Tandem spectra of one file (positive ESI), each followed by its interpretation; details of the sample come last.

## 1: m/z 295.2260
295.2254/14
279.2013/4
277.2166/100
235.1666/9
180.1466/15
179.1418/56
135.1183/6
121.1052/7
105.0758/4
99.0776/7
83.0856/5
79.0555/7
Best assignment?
C18H31O3+; most likely C18H30O3 as [M+H]+. No structure assigned. Likely class: Fatty Acyls. Retention 7.5 min.
Peak formulas, by exact mass: 295.2254 C18H31O3+ precursor; 277.2166 C18H29O2+ (H2O lost); 235.1666 C15H23O2+ (C3H8O lost); 179.1418 C12H19O+; 83.0856 C6H11+; 79.0555 C6H7+

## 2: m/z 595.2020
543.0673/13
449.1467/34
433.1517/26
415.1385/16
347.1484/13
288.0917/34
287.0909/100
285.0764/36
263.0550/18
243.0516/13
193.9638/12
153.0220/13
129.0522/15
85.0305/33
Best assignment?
The ion is C28H35O14+. Retention 3.5 min.
Peak formulas, by exact mass: 449.1467 C22H25O10+; 415.1385 C22H23O8+; 347.1484 C19H23O6+; 287.0909 C16H15O5+; 285.0764 C16H13O5+; 263.0550 C13H11O6+

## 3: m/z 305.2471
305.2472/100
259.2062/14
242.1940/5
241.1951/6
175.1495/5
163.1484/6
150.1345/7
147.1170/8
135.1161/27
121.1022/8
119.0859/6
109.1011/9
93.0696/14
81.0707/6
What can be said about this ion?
The ion is C20H33O2+. Retention 8.8 min.
Peak formulas, by exact mass: 305.2472 C20H33O2+ precursor; 259.2062 C18H27O+ (C2H6O lost); 241.1951 C18H25+ (C2H8O2 lost); 163.1484 C12H19+; 147.1170 C11H15+; 135.1161 C10H15+; 121.1022 C9H13+; 119.0859 C9H11+; 109.1011 C8H13+; 93.0696 C7H9+; 81.0707 C6H9+

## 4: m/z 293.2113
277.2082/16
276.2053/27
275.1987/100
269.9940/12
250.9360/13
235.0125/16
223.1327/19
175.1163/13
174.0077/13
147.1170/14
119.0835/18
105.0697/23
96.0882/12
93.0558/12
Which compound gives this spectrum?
The ion is C18H29O3+. Retention 7.1 min.
Peak formulas, by exact mass: 275.1987 C18H27O2+ (H2O lost); 223.1327 C13H19O3+ (C5H10 lost); 147.1170 C11H15+; 119.0835 C9H11+; 105.0697 C8H9+; 93.0558 C3H9O3+

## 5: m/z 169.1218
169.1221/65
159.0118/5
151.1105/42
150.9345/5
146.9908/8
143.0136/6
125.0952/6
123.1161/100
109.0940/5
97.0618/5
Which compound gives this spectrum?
C10H17O2+; most likely C10H16O2 as [M+H]+. No structure assigned. Retention 5.3 min.
Ranked candidates for C10H16O2 [M+H]+: Geranic acid, CC(C)=CCCC(C)=CC(=O)O 47%; not listed 53%
Peak formulas, by exact mass: 169.1221 C10H17O2+ precursor; 151.1105 C10H15O+ (H2O lost); 125.0952 C8H13O+ (C2H4O lost); 123.1161 C9H15+ (CH2O2 lost)

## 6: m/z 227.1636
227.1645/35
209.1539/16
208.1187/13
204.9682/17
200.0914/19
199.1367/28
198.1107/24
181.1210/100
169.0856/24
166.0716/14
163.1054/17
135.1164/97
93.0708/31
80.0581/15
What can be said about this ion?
The ion is C13H23O3+. Retention 7.9 min.
Peak formulas, by exact mass: 227.1645 C13H23O3+ precursor; 209.1539 C13H21O2+ (H2O lost); 181.1210 C11H17O2+ (C2H6O lost); 169.0856 C9H13O3+ (C4H10 lost); 135.1164 C10H15+ (C3H8O3 lost); 93.0708 C7H9+

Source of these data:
Organism or sample type: Citrus sinensis
Instrument: maXis 4G
Run details: extract: ethanol (100%); material: leaf
Project: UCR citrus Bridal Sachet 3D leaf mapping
